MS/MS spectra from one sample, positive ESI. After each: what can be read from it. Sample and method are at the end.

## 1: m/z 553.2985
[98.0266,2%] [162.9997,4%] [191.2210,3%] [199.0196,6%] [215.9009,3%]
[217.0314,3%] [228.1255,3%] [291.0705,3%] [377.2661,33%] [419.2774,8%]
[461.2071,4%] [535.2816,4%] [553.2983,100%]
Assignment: Likely formula C27H46O10 ([M+Na]+, ion C27H46NaO10+). It comes off at 15.7 min.
Peaks:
- 162.9997 = C6H4NaO4+
- 199.0196 = C6H8NaO6+
- 217.0314 = C6H10NaO7+
- 291.0705 = C11H15O9+
- 377.2661 = C23H37O4+
- 419.2774 = C25H39O5+
- 553.2983 = precursor
Possible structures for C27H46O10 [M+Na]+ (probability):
- 0.20 CCCCCC=CCC=CCCCCCCCC(=O)OCC(O)COC1OC(C(=O)O)C(O)C(O)C1O
- 0.80 other

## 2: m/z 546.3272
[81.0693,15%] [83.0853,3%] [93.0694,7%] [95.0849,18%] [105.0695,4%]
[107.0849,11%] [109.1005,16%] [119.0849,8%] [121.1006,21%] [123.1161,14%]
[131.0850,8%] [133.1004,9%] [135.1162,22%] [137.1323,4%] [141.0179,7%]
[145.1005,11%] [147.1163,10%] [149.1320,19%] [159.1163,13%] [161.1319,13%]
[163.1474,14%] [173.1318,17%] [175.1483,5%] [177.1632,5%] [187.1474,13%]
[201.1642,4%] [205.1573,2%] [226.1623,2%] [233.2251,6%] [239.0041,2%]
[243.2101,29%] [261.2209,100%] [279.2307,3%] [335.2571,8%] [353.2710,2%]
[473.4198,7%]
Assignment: Likely formula C27H44O10 ([M+NH4]+, ion C27H48NO10+). Class: Fatty Acyls. It comes off at 15.2 min.
Peaks:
- 81.0693 = C6H9+
- 93.0694 = C7H9+
- 95.0849 = C7H11+
- 107.0849 = C8H11+
- 109.1005 = C8H13+
- 119.0849 = C9H11+
- 121.1006 = C9H13+
- 123.1161 = C9H15+
- 131.0850 = C10H11+
- 133.1004 = C10H13+
- 135.1162 = C10H15+
- 141.0179 = C6H5O4+
- 145.1005 = C11H13+
- 147.1163 = C11H15+
- 149.1320 = C11H17+
- 159.1163 = C12H15+
- 161.1319 = C12H17+
- 163.1474 = C12H19+
- 173.1318 = C13H17+
- 175.1483 = C13H19+
- 177.1632 = C13H21+
- 187.1474 = C14H19+
- 233.2251 = C17H29+
- 243.2101 = C18H27+
- 261.2209 = C18H29O+
- 335.2571 = C21H35O3+

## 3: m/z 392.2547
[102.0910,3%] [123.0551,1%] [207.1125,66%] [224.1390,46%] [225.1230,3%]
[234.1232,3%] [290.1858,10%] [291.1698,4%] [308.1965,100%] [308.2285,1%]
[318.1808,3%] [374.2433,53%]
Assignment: Ion formula C21H34N3O4+; adduct and structure open. Class: Benzene and substituted derivatives. It comes off at 15.3 min.
Peaks:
- 207.1125 = C11H15N2O2+
- 224.1390 = C11H18N3O2+
- 290.1858 = C16H24N3O2+
- 308.1965 = C16H26N3O3+ loss of C5H8O
- 374.2433 = C21H32N3O3+ loss of H2O

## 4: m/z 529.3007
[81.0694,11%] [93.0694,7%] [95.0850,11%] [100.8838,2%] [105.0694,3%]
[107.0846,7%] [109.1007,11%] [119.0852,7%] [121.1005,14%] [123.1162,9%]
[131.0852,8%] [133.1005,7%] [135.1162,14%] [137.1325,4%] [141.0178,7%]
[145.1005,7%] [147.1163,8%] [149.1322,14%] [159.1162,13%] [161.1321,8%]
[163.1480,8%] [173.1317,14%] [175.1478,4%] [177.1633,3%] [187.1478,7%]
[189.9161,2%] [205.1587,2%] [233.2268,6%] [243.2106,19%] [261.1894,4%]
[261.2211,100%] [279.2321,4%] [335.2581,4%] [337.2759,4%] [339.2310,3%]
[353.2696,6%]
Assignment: Likely formula C27H44O10 ([M+H]+, ion C27H45O10+). Class: Fatty Acyls. It comes off at 15.2 min.
Peaks:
- 81.0694 = C6H9+
- 93.0694 = C7H9+
- 95.0850 = C7H11+
- 107.0846 = C8H11+
- 109.1007 = C8H13+
- 119.0852 = C9H11+
- 121.1005 = C9H13+
- 123.1162 = C9H15+
- 131.0852 = C10H11+
- 133.1005 = C10H13+
- 135.1162 = C10H15+
- 137.1325 = C10H17+
- 141.0178 = C6H5O4+
- 145.1005 = C11H13+
- 147.1163 = C11H15+
- 149.1322 = C11H17+
- 159.1162 = C12H15+
- 161.1321 = C12H17+
- 163.1480 = C12H19+
- 173.1317 = C13H17+
- 187.1478 = C14H19+
- 243.2106 = C18H27+
- 261.2211 = C18H29O+

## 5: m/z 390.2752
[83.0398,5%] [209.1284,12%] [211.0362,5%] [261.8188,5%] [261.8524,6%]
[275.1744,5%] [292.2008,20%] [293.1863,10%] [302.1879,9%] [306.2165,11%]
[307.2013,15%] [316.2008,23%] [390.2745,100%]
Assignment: Likely formula C22H35N3O3 ([M+H]+, ion C22H36N3O3+). It comes off at 14.7 min.
Peaks:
- 209.1284 = C11H17N2O2+
- 275.1744 = C16H23N2O2+
- 292.2008 = C16H26N3O2+ loss of C6H10O
- 306.2165 = C17H28N3O2+ loss of C5H8O
- 307.2013 = C17H27N2O3+ loss of C5H9N
- 316.2008 = C18H26N3O2+ loss of C4H10O
- 390.2745 = precursor
Possible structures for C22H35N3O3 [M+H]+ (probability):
- 0.14 CCC(C)(C)C(=O)Nc1cc(NC(=O)C(C)(C)C)cc(NC(=O)C(C)(C)C)c1
- 0.09 CC(C)(C)CC(=O)Nc1cc(NC(=O)C(C)(C)C)cc(NC(=O)C(C)(C)C)c1
- 0.77 other

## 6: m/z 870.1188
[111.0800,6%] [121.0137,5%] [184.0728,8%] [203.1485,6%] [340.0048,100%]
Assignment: Not annotated. It comes off at 15.8 min.

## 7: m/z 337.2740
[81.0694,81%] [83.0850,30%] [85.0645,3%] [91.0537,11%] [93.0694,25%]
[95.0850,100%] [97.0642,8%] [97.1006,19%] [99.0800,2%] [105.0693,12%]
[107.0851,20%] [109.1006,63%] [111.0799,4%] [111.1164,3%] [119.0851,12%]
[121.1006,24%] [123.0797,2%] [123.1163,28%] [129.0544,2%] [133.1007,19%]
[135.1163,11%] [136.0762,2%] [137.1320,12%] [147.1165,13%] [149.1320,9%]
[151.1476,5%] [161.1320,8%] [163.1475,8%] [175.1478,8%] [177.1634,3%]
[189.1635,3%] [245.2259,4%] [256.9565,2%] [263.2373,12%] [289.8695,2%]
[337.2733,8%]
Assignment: Ion formula C21H37O3+; adduct and structure open. It comes off at 14.8 min.
Peaks:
- 81.0694 = C6H9+
- 83.0850 = C6H11+
- 91.0537 = C7H7+
- 93.0694 = C7H9+
- 95.0850 = C7H11+
- 97.0642 = C6H9O+
- 97.1006 = C7H13+
- 105.0693 = C8H9+
- 107.0851 = C8H11+
- 109.1006 = C8H13+
- 111.0799 = C7H11O+
- 119.0851 = C9H11+
- 121.1006 = C9H13+
- 123.1163 = C9H15+
- 133.1007 = C10H13+
- 135.1163 = C10H15+
- 137.1320 = C10H17+
- 147.1165 = C11H15+
- 149.1320 = C11H17+
- 151.1476 = C11H19+
- 161.1320 = C12H17+
- 163.1475 = C12H19+
- 175.1478 = C13H19+
- 245.2259 = C18H29+ loss of C3H8O3
- 337.2733 = precursor

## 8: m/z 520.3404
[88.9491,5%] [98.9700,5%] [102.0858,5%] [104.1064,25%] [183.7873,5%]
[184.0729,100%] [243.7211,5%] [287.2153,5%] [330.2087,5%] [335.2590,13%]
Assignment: Lipid: LPC 18:2 (C26H50NO7P, [M+H]+). Double-bond position and branching are not determined. It comes off at 15.3 min.
Peaks:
- 104.1064 = C5H14NO+
- 184.0729 = C5H15NO4P+
- 335.2590 = C24H33N+•

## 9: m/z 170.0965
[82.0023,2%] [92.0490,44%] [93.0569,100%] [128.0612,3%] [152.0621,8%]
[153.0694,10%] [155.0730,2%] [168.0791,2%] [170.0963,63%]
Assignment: Ion formula C12H12N+; adduct and structure open. Class: Benzene and substituted derivatives. It comes off at 15.0 min.
Peaks:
- 92.0490 = C6H6N+ loss of C6H6
- 93.0569 = C6H7N+•
- 153.0694 = C12H9+ loss of NH3
- 170.0963 = precursor

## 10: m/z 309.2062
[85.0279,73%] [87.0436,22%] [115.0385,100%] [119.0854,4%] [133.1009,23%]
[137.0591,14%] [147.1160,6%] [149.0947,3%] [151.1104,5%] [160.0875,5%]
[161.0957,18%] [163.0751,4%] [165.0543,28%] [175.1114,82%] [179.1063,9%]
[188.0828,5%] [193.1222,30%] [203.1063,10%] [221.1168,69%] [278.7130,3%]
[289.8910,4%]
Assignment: Likely formula C18H28O4 ([M+H]+, ion C18H29O4+). It comes off at 15.8 min.
Peaks:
- 85.0279 = C4H5O2+
- 87.0436 = C4H7O2+
- 115.0385 = C5H7O3+
- 119.0854 = C9H11+
- 133.1009 = C10H13+
- 137.0591 = C8H9O2+
- 147.1160 = C11H15+
- 151.1104 = C10H15O+
- 161.0957 = C11H13O+
- 165.0543 = C9H9O3+
- 175.1114 = C12H15O+
- 179.1063 = C11H15O2+
- 193.1222 = C12H17O2+
- 221.1168 = C13H17O3+ loss of C5H12O

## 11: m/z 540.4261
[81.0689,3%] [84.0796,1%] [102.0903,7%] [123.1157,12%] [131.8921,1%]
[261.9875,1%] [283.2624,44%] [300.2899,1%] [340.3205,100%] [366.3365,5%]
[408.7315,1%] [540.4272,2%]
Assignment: Likely formula C31H57NO6 ([M+H]+, ion C31H58NO6+). Class: Fatty Acyls. It comes off at 15.1 min.
Peaks:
- 102.0903 = C5H12NO+
- 123.1157 = C9H15+
- 283.2624 = C18H35O2+
- 340.3205 = C21H42NO2+
- 540.4272 = precursor
Possible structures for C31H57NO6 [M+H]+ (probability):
- 0.23 CCCCCCCCCCCCCCCC(=O)OCCN1C(C)(C)CC(OC(=O)CCC(=O)O)CC1(C)C (in silico)
- 0.77 other

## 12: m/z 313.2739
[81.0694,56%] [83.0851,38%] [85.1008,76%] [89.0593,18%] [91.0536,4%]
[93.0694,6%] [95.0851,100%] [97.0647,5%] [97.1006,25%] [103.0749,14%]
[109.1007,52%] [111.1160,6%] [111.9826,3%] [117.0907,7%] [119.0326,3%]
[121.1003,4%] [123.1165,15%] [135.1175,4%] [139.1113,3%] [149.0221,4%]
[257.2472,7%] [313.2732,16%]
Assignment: Ion formula C19H37O3+; adduct and structure open. Class: Glycerolipids. It comes off at 15.3 min.
Peaks:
- 81.0694 = C6H9+
- 83.0851 = C6H11+
- 85.1008 = C6H13+
- 93.0694 = C7H9+
- 95.0851 = C7H11+
- 97.0647 = C6H9O+
- 97.1006 = C7H13+
- 103.0749 = C5H11O2+
- 109.1007 = C8H13+
- 111.1160 = C8H15+
- 117.0907 = C6H13O2+
- 121.1003 = C9H13+
- 123.1165 = C9H15+
- 257.2472 = C16H33O2+ loss of C3H4O
- 313.2732 = precursor

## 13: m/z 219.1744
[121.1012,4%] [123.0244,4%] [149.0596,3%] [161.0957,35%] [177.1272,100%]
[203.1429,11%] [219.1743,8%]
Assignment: Likely formula C15H22O ([M+H]+, ion C15H23O+). It comes off at 15.6 min.
Peaks:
- 161.0957 = C11H13O+ loss of C4H10
- 177.1272 = C12H17O+ loss of C3H6
- 203.1429 = C14H19O+ loss of CH4
- 219.1743 = precursor

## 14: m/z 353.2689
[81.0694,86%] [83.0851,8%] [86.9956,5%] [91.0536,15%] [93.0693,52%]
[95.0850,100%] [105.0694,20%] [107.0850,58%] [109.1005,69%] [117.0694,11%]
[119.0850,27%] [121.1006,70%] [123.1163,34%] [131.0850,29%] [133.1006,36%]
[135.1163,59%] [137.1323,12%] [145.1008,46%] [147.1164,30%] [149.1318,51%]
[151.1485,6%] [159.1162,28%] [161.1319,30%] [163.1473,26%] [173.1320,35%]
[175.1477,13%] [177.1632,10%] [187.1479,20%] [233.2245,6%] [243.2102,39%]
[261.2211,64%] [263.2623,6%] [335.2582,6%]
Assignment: Ion formula C21H37O4+; adduct and structure open. Class: Fatty Acyls. Possibly formed in the source. It comes off at 15.0 min.
Peaks:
- 81.0694 = C6H9+
- 83.0851 = C6H11+
- 91.0536 = C7H7+
- 93.0693 = C7H9+
- 95.0850 = C7H11+
- 105.0694 = C8H9+
- 107.0850 = C8H11+
- 109.1005 = C8H13+
- 117.0694 = C9H9+
- 119.0850 = C9H11+
- 121.1006 = C9H13+
- 123.1163 = C9H15+
- 131.0850 = C10H11+
- 133.1006 = C10H13+
- 135.1163 = C10H15+
- 137.1323 = C10H17+
- 145.1008 = C11H13+
- 147.1164 = C11H15+
- 149.1318 = C11H17+
- 151.1485 = C11H19+
- 159.1162 = C12H15+
- 161.1319 = C12H17+
- 163.1473 = C12H19+
- 173.1320 = C13H17+
- 175.1477 = C13H19+
- 177.1632 = C13H21+
- 187.1479 = C14H19+
- 233.2245 = C17H29+
- 243.2102 = C18H27+
- 261.2211 = C18H29O+ loss of C3H8O3

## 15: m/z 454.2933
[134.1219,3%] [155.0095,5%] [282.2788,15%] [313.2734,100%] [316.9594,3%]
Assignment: LPE 16:0, C21H44NO7P, [M+H]+; lysophosphatidylethanolamine by its class-specific fragments. It comes off at 15.6 min.
Peaks:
- 155.0095 = C3H8O5P+
- 282.2788 = C18H36NO+
- 313.2734 = C19H37O3+

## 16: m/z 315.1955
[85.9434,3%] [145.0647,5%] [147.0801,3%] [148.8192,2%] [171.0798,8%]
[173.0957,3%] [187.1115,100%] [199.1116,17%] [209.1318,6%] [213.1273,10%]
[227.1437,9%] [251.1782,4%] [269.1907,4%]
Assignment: Neutral formula C20H26O3 ([M+H]+); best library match 1,4a-dimethyl-9-oxo-7-propan-2-yl-3,4,10,10a-tetrahydro-2H-phenanthrene-1-carboxylic acid, SMILES OC(=O)C1(C)CCCC2(C)c3ccc(C(C)C)cc3C(=O)CC12. (Lipids and lipid-like molecules / Prenol lipids). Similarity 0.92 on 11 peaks. It comes off at 15.5 min.
Peaks:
- 145.0647 = C10H9O+
- 147.0801 = C10H11O+
- 171.0798 = C12H11O+
- 173.0957 = C12H13O+
- 187.1115 = C13H15O+
- 199.1116 = C14H15O+
- 209.1318 = C16H17+
- 213.1273 = C15H17O+
- 251.1782 = C19H23+ loss of CH2O2 + H2O

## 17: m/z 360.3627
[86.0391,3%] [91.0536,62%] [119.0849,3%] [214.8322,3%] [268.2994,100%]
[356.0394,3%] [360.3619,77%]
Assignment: Ion formula C25H46N+; adduct and structure open. Class: Benzene and substituted derivatives. It comes off at 15.0 min.
Peaks:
- 91.0536 = C7H7+
- 268.2994 = C18H38N+ loss of C7H8
- 360.3619 = precursor

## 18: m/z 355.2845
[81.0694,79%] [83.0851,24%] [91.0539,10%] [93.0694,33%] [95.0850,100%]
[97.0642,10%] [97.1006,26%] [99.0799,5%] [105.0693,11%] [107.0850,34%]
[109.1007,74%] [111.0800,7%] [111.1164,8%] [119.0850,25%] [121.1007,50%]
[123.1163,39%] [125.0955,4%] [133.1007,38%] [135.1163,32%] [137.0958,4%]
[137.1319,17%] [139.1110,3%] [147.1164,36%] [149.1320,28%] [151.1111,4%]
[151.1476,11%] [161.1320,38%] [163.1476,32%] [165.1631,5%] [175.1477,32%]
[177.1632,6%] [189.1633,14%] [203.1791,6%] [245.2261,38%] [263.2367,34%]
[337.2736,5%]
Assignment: Ion formula C21H39O4+; adduct and structure open. It comes off at 14.8 min.
Peaks:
- 81.0694 = C6H9+
- 83.0851 = C6H11+
- 91.0539 = C7H7+
- 93.0694 = C7H9+
- 95.0850 = C7H11+
- 97.0642 = C6H9O+
- 97.1006 = C7H13+
- 99.0799 = C6H11O+
- 105.0693 = C8H9+
- 107.0850 = C8H11+
- 109.1007 = C8H13+
- 111.0800 = C7H11O+
- 111.1164 = C8H15+
- 119.0850 = C9H11+
- 121.1007 = C9H13+
- 123.1163 = C9H15+
- 133.1007 = C10H13+
- 135.1163 = C10H15+
- 137.0958 = C9H13O+
- 137.1319 = C10H17+
- 147.1164 = C11H15+
- 149.1320 = C11H17+
- 151.1111 = C10H15O+
- 151.1476 = C11H19+
- 161.1320 = C12H17+
- 163.1476 = C12H19+
- 165.1631 = C12H21+
- 175.1477 = C13H19+
- 177.1632 = C13H21+
- 189.1633 = C14H21+
- 245.2261 = C18H29+
- 263.2367 = C18H31O+ loss of C3H8O3

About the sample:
Species: Sorghum bicolor
Acquired on: Orbitrap Fusion
Sample: strain: accession PI29; method: HSS T3 reversed-phase LC, positive ESI, Orbitrap Fusion; material: root
Title: Sorghum Root Metabolomics
